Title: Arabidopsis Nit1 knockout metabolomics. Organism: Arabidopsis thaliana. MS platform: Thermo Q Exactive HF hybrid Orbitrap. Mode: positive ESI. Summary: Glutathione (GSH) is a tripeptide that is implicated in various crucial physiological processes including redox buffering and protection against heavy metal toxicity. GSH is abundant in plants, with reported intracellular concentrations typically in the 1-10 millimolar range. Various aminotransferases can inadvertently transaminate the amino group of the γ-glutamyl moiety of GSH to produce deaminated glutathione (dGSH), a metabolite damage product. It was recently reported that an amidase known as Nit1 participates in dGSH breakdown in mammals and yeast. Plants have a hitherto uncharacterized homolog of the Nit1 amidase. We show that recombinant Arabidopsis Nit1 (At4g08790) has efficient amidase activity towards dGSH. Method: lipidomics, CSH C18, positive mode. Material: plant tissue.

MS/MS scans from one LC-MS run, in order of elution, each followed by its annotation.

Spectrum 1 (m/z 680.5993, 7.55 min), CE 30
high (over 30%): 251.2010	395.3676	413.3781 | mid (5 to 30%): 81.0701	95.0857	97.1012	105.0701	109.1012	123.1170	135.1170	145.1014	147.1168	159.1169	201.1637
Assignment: Tentative composition C45H78NO3+. Confidence 0.59.
Fragment ions: 81.0701: C6H9+; 95.0857: C7H11+; 97.1012: C7H13+; 105.0701: C8H9+; 109.1012: C8H13+; 123.1170: C9H15+; 135.1170: C10H15+; 145.1014: C11H13+; 147.1168: C11H15+; 159.1169: C12H15+; 201.1637: C15H21+; 251.2010: C16H27O2+; 395.3676: C29H47+; 413.3781: C29H49O+

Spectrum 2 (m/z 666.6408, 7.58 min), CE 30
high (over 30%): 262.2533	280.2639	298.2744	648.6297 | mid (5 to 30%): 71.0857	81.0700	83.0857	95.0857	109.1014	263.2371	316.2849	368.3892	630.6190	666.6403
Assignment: Ion formula C42H84NO4+; adduct and structure open. Confidence 1.00.
Fragment ions: 71.0857: C5H11+; 81.0700: C6H9+; 83.0857: C6H11+; 95.0857: C7H11+; 109.1014: C8H13+; 262.2533: C18H32N+; 263.2371: C18H31O+; 280.2639: C18H34NO+; 298.2744: C18H36NO2+; 316.2849: C18H38NO3+; 368.3892: C24H50NO+; 630.6190: C42H80NO2+ (2 H2O lost); 648.6297: C42H82NO3+ (H2O lost); 666.6403: precursor

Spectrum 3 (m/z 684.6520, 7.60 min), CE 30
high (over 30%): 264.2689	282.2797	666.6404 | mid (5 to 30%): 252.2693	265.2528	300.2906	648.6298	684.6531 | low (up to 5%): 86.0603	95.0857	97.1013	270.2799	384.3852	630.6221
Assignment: Likely formula C42H85NO5 ([M+H]+, ion C42H86NO5+). Confidence 0.99.
Fragment ions: 86.0603: C4H8NO+; 95.0857: C7H11+; 252.2693: C17H34N+; 264.2689: C18H34N+; 265.2528: C18H33O+; 270.2799: C17H36NO+; 282.2797: C18H36NO+; 300.2906: C18H38NO2+; 384.3852: C24H50NO2+; 648.6298: C42H82NO3+ (2 H2O lost); 666.6404: C42H84NO4+ (H2O lost); 684.6531: precursor

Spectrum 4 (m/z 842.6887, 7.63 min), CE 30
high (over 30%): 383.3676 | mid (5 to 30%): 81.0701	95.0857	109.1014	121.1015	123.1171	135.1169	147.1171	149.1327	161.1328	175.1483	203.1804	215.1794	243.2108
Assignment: Likely formula C52H88O7 ([M+NH4]+, ion C52H92NO7+). Confidence 0.94.
Chance of each structure for C52H88O7 [M+NH4]+: CCC=CCC=CCC=CCCCCCCCC(=O)OCC1OC(OC2CCC3(C)C(CCC4C3CCC3(C)C(C(C)CCC(C)C(C)C)CCC43)C2)C(O)C(O)C1O (in silico), p=0.10; CCCCC=CCC=CCCCCCCCC(=O)OCC1OC(OC2CCC3(C)C(=CCC4C3CCC3(C)C(C(C)CCC(CC)C(C)C)CCC43)C2)C(O)C(O)C1O, p=0.09; CCCCCCC=CCC=CCCCCCCCC(=O)OCC1OC(OC2CCC3(C)C(=CCC4C3CCC3(C)C(C(C)CCCC(C)C)CCC43)C2)C(O)C(O)C1O, p=0.06; something else, p=0.75
Fragment ions: 81.0701: C6H9+; 95.0857: C7H11+; 109.1014: C8H13+; 121.1015: C9H13+; 123.1171: C9H15+; 135.1169: C10H15+; 147.1171: C11H15+; 149.1327: C11H17+; 161.1328: C12H17+; 175.1483: C13H19+; 203.1804: C15H23+; 215.1794: C16H23+; 243.2108: C18H27+; 383.3676: C28H47+

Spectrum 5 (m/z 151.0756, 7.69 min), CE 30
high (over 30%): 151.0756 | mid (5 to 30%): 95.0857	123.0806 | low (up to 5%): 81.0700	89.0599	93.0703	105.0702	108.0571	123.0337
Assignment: Ion formula C9H11O2+; adduct and structure open. Confidence 1.00.
Fragment ions: 81.0700: C6H9+ (C3H2O2 lost); 93.0703: C7H9+ (C2H2O2 lost); 95.0857: C7H11+ (C2O2 lost); 105.0702: C8H9+ (CH2O2 lost); 123.0806: C8H11O+ (CO lost); 151.0756: precursor

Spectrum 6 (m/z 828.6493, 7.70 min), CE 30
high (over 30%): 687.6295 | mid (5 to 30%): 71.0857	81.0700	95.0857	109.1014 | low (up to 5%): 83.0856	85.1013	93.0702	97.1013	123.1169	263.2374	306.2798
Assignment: phosphatidylethanolamine; PE 42:2; C47H90NO8P; [M+H]+. Sum composition; the individual chains are not resolved.
Fragment ions: 71.0857: C5H11+; 81.0700: C6H9+; 85.1013: C6H13+; 95.0857: C7H11+; 109.1014: C8H13+; 687.6295: C45H83O4+

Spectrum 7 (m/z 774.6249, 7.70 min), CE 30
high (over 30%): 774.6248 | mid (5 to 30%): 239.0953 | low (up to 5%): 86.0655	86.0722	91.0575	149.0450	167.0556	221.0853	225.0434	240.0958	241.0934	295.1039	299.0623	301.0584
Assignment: No annotation.

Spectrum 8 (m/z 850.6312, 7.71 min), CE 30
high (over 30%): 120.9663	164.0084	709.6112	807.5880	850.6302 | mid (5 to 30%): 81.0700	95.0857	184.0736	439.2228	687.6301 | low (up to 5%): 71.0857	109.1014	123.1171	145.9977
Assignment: Ion formula C47H90NNaO8P+; adduct and structure open. Confidence 0.92.
Fragment ions: 71.0857: C5H11+; 81.0700: C6H9+; 95.0857: C7H11+; 109.1014: C8H13+; 164.0084: C2H8NNaO4P+; 439.2228: C21H37NaO6P+; 687.6301: C45H83O4+; 709.6112: C45H82NaO4+; 807.5880: C45H85NaO8P+ (C2H5N lost); 850.6302: precursor

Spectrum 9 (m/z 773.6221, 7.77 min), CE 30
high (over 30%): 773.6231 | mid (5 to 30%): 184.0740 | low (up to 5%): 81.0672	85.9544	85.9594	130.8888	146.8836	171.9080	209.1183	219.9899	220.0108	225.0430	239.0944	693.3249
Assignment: Unknown.

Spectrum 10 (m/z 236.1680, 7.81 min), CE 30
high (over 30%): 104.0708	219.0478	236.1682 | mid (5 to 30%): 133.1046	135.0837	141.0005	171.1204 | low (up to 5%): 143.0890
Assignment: No annotation.

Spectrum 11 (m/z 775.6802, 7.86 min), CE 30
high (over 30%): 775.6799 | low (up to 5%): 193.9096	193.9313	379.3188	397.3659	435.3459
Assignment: No annotation.

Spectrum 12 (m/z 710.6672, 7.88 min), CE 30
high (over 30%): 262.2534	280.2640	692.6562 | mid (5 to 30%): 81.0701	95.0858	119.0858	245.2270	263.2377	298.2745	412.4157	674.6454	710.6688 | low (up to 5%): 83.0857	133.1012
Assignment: Likely formula C44H87NO5 ([M+H]+, ion C44H88NO5+). Confidence 0.99.
Fragment ions: 81.0701: C6H9+; 83.0857: C6H11+; 95.0858: C7H11+; 119.0858: C9H11+; 133.1012: C10H13+; 245.2270: C18H29+; 262.2534: C18H32N+; 263.2377: C18H31O+; 280.2640: C18H34NO+; 298.2745: C18H36NO2+; 412.4157: C26H54NO2+; 674.6454: C44H84NO3+ (2 H2O lost); 692.6562: C44H86NO4+ (H2O lost); 710.6688: precursor

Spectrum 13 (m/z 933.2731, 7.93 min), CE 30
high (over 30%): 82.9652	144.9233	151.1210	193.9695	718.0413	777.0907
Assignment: No confident match or formula.

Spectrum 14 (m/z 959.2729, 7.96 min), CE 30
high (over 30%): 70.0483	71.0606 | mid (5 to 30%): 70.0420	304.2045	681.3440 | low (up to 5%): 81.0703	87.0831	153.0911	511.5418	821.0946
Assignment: Unknown.

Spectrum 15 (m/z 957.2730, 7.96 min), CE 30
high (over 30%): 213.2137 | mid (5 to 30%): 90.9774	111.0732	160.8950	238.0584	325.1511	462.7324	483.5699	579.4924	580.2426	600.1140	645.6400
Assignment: Unknown.

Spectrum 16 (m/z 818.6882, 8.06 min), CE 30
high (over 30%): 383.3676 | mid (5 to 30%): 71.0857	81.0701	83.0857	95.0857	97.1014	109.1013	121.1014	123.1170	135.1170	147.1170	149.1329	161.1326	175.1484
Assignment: CCCCCCCCCCCCCCCC(=O)OCC1OC(OC2CCC3(C)C(=CCC4C3CCC3(C)C(C(C)CCC(C)C(C)C)CCC43)C2)C(O)C(O)C1O or a close isomer (C50H88O7, [M+NH4]+). Confidence 0.93.
Chance of each structure for C50H88O7 [M+NH4]+: CCCCCCCCCCCCCCCC(=O)OCC1OC(OC2CCC3(C)C(=CCC4C3CCC3(C)C(C(C)CCC(C)C(C)C)CCC43)C2)C(O)C(O)C1O, p=0.11; something else, p=0.89
Fragment ions: 71.0857: C5H11+; 81.0701: C6H9+; 83.0857: C6H11+; 95.0857: C7H11+; 97.1014: C7H13+; 109.1013: C8H13+; 121.1014: C9H13+; 123.1170: C9H15+; 135.1170: C10H15+; 147.1170: C11H15+; 149.1329: C11H17+; 161.1326: C12H17+; 175.1484: C13H19+; 383.3676: C28H47+

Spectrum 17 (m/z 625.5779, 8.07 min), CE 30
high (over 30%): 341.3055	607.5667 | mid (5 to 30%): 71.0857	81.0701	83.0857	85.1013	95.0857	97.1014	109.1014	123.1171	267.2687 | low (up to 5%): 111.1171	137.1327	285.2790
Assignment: Tentative: DG 18:0_18:0 (C39H76O5, [M+H]+). The spectrum gives chain length, not branching or attachment site.
Fragment ions: 71.0857: C5H11+; 81.0701: C6H9+; 83.0857: C6H11+; 85.1013: C6H13+; 95.0857: C7H11+; 97.1014: C7H13+; 109.1014: C8H13+; 111.1171: C8H15+; 123.1171: C9H15+; 137.1327: C10H17+; 267.2687: C18H35O+; 607.5667: C39H75O4+ (H2O lost)

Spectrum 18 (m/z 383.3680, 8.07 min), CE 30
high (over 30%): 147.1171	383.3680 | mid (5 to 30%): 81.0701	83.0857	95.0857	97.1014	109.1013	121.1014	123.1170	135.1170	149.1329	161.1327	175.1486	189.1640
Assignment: Ion formula C28H47+; adduct and structure open. Likely class: Steroids and steroid derivatives. Confidence 1.00.
Fragment ions: 81.0701: C6H9+; 83.0857: C6H11+; 95.0857: C7H11+; 97.1014: C7H13+; 109.1013: C8H13+; 121.1014: C9H13+; 123.1170: C9H15+; 135.1170: C10H15+; 147.1171: C11H15+; 149.1329: C11H17+; 161.1327: C12H17+; 175.1486: C13H19+; 189.1640: C14H21+; 383.3680: precursor

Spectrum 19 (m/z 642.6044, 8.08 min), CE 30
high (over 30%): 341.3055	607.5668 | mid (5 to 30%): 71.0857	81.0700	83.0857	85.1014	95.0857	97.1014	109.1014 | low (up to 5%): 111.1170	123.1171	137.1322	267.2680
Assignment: [M+NH4]+ of DG 18:0_18:0, C39H76O5 (rule-based lipid annotation). The spectrum gives chain length, not branching or attachment site.
Fragment ions: 71.0857: C5H11+; 81.0700: C6H9+; 83.0857: C6H11+; 85.1014: C6H13+; 95.0857: C7H11+; 97.1014: C7H13+; 109.1014: C8H13+; 123.1171: C9H15+; 267.2680: C18H35O+; 341.3055: C21H41O3+; 607.5668: C39H75O4+ (H2O + NH3 lost)

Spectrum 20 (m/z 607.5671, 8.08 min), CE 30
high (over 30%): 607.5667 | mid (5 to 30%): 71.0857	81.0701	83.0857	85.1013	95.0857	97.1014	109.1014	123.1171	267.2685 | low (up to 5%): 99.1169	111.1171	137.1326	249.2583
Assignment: Ion formula C39H75O4+; adduct and structure open. Confidence 1.00.
Fragment ions: 71.0857: C5H11+; 81.0701: C6H9+; 83.0857: C6H11+; 85.1013: C6H13+; 95.0857: C7H11+; 97.1014: C7H13+; 99.1169: C7H15+; 109.1014: C8H13+; 111.1171: C8H15+; 123.1171: C9H15+; 137.1326: C10H17+; 249.2583: C18H33+; 267.2685: C18H35O+; 607.5667: precursor

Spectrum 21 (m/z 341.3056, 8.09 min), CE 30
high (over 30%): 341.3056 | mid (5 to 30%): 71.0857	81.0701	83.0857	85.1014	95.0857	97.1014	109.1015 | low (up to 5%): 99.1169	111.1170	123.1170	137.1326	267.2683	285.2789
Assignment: Ion formula C21H41O3+; adduct and structure open. Likely class: Glycerolipids. Confidence 1.00.
Fragment ions: 71.0857: C5H11+; 81.0701: C6H9+; 83.0857: C6H11+; 85.1014: C6H13+; 95.0857: C7H11+; 97.1014: C7H13+; 99.1169: C7H15+; 109.1015: C8H13+; 111.1170: C8H15+; 123.1170: C9H15+; 137.1326: C10H17+; 267.2683: C18H35O+ (C3H6O2 lost); 285.2789: C18H37O2+ (C3H4O lost); 341.3056: precursor

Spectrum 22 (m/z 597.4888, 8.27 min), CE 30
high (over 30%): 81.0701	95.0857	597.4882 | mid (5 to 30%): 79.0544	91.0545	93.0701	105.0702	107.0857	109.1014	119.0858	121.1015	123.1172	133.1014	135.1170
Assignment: Ion formula C39H65O4+; adduct and structure open. Confidence 1.00.
Fragment ions: 79.0544: C6H7+; 81.0701: C6H9+; 91.0545: C7H7+; 93.0701: C7H9+; 95.0857: C7H11+; 105.0702: C8H9+; 107.0857: C8H11+; 109.1014: C8H13+; 119.0858: C9H11+; 121.1015: C9H13+; 123.1172: C9H15+; 133.1014: C10H13+; 135.1170: C10H15+; 597.4882: precursor

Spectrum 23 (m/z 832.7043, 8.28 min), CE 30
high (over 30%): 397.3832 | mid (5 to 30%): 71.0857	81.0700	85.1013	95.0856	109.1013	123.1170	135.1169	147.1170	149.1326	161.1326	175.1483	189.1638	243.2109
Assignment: C51H90O7, [M+NH4]+: Sitoindoside I or an isomer (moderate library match). CCCCCCCCCCCCCCCC(=O)OCC1OC(OC2CCC3(C)C(=CCC4C3CCC3(C)C(C(C)CCC(CC)C(C)C)CCC43)C2)C(O)C(O)C1O The spectrum does not place double bonds or branches.
Fragment ions: 81.0700: C6H9+; 85.1013: C6H13+; 95.0856: C7H11+; 109.1013: C8H13+; 135.1169: C10H15+; 147.1170: C11H15+; 149.1326: C11H17+; 161.1326: C12H17+; 175.1483: C13H19+; 189.1638: C14H21+; 243.2109: C18H27+; 397.3832: C29H49+

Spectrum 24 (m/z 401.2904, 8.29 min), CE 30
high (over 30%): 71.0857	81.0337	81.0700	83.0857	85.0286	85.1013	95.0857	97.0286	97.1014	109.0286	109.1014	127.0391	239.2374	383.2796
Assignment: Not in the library, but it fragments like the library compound (CCCCCCCCCCCCCCCC(=O)OCC(O)c1oc(O)c(O)c1O) offset by -13.9793 = +H2 -O. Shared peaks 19, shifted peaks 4. That gives C22H40O6 ([M+H]+). The scaffold is a hypothesis.
Fragment ions: 71.0857: C5H11+; 81.0337: C5H5O+; 81.0700: C6H9+; 83.0857: C6H11+; 85.0286: C4H5O2+; 85.1013: C6H13+; 95.0857: C7H11+; 97.0286: C5H5O2+; 97.1014: C7H13+; 109.1014: C8H13+; 127.0391: C6H7O3+; 239.2374: C16H31O+

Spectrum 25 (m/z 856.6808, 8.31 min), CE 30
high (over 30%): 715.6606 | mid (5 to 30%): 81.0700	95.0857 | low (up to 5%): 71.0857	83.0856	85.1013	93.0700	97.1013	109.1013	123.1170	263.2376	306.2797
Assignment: phosphatidylethanolamine; PE 44:2; C49H94NO8P; [M+H]+.
Fragment ions: 71.0857: C5H11+; 81.0700: C6H9+; 95.0857: C7H11+; 109.1013: C8H13+; 715.6606: C47H87O4+

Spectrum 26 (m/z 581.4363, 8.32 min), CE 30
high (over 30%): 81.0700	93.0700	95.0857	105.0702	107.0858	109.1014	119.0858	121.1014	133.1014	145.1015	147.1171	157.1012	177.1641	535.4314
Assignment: Tentative composition C41H57O2+. Confidence 0.72.
Fragment ions: 81.0700: C6H9+; 93.0700: C7H9+; 95.0857: C7H11+; 105.0702: C8H9+; 107.0858: C8H11+; 109.1014: C8H13+; 119.0858: C9H11+; 121.1014: C9H13+; 133.1014: C10H13+; 145.1015: C11H13+; 147.1171: C11H15+; 157.1012: C12H13+; 177.1641: C13H21+; 535.4314: C40H55+ (CH2O2 lost)

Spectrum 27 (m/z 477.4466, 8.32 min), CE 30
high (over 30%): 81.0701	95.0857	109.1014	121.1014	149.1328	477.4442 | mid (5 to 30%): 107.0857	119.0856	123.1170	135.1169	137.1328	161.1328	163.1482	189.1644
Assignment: Precursor ion composition C35H57+; no structure assigned.
Fragment ions: 81.0701: C6H9+; 95.0857: C7H11+; 107.0857: C8H11+; 109.1014: C8H13+; 119.0856: C9H11+; 121.1014: C9H13+; 123.1170: C9H15+; 135.1169: C10H15+; 137.1328: C10H17+; 149.1328: C11H17+; 161.1328: C12H17+; 163.1482: C12H19+; 189.1644: C14H21+; 477.4442: precursor

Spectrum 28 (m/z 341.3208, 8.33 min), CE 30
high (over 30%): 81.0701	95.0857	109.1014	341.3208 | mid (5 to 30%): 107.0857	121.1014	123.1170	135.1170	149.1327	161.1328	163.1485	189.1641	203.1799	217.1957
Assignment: Ion formula C25H41+; adduct and structure open. Confidence 1.00.
Fragment ions: 81.0701: C6H9+; 95.0857: C7H11+; 107.0857: C8H11+; 109.1014: C8H13+; 121.1014: C9H13+; 123.1170: C9H15+; 135.1170: C10H15+; 149.1327: C11H17+; 161.1328: C12H17+; 163.1485: C12H19+; 189.1641: C14H21+; 203.1799: C15H23+; 217.1957: C16H25+; 341.3208: precursor

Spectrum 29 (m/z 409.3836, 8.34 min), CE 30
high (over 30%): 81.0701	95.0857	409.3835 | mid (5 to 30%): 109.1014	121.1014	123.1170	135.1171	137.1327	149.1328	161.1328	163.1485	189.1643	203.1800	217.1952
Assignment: Ion formula C30H49+; adduct and structure open. Confidence 1.00.
Fragment ions: 81.0701: C6H9+; 95.0857: C7H11+; 109.1014: C8H13+; 121.1014: C9H13+; 123.1170: C9H15+; 135.1171: C10H15+; 137.1327: C10H17+; 149.1328: C11H17+; 161.1328: C12H17+; 163.1485: C12H19+; 189.1643: C14H21+; 203.1800: C15H23+; 217.1952: C16H25+; 409.3835: precursor

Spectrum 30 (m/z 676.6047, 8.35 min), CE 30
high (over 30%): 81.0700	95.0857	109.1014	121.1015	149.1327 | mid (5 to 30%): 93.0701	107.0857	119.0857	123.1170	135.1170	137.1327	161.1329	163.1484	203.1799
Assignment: Likely formula C46H74O2 ([M+NH4]+, ion C46H78NO2+). Confidence 0.92.
Fragment ions: 81.0700: C6H9+; 93.0701: C7H9+; 95.0857: C7H11+; 107.0857: C8H11+; 109.1014: C8H13+; 119.0857: C9H11+; 121.1015: C9H13+; 123.1170: C9H15+; 135.1170: C10H15+; 137.1327: C10H17+; 149.1327: C11H17+; 161.1329: C12H17+; 163.1484: C12H19+; 203.1799: C15H23+

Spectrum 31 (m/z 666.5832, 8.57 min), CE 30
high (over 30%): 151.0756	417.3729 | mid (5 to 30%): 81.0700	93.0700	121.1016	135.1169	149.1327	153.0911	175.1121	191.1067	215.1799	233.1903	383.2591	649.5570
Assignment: Likely formula C44H72O3 ([M+NH4]+, ion C44H76NO3+). Confidence 0.84.
Chance of each structure for C44H72O3 [M+NH4]+: CCC=CCC=CCC=CCCCCCC(=O)Oc1cc2c(c(C)c1C)OC(C)(CCCC(C)CCCC(C)CCCC(C)C)CC2 (in silico), p=0.17; something else, p=0.83
Fragment ions: 81.0700: C6H9+; 93.0700: C7H9+; 121.1016: C9H13+; 135.1169: C10H15+; 149.1327: C11H17+; 151.0756: C9H11O2+; 153.0911: C9H13O2+; 175.1121: C12H15O+; 191.1067: C12H15O2+; 215.1799: C16H23+; 233.1903: C16H25O+; 383.2591: C25H35O3+; 417.3729: C28H49O2+; 649.5570: C44H73O3+ (NH3 lost)

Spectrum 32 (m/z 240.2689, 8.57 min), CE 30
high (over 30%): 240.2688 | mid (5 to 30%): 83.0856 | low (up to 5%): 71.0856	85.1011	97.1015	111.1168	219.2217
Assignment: Ion formula C16H34N+; adduct and structure open. Confidence 1.00.
Fragment ions: 71.0856: C5H11+; 83.0856: C6H11+; 85.1011: C6H13+; 97.1015: C7H13+; 111.1168: C8H15+; 240.2688: precursor

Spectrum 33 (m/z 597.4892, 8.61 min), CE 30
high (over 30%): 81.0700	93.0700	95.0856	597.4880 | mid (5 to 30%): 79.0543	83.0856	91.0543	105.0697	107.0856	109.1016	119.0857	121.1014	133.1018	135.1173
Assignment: Tentative composition C39H65O4+.
Fragment ions: 79.0543: C6H7+; 81.0700: C6H9+; 83.0856: C6H11+; 91.0543: C7H7+; 93.0700: C7H9+; 95.0856: C7H11+; 105.0697: C8H9+; 107.0856: C8H11+; 109.1016: C8H13+; 119.0857: C9H11+; 121.1014: C9H13+; 133.1018: C10H13+; 135.1173: C10H15+; 597.4880: precursor
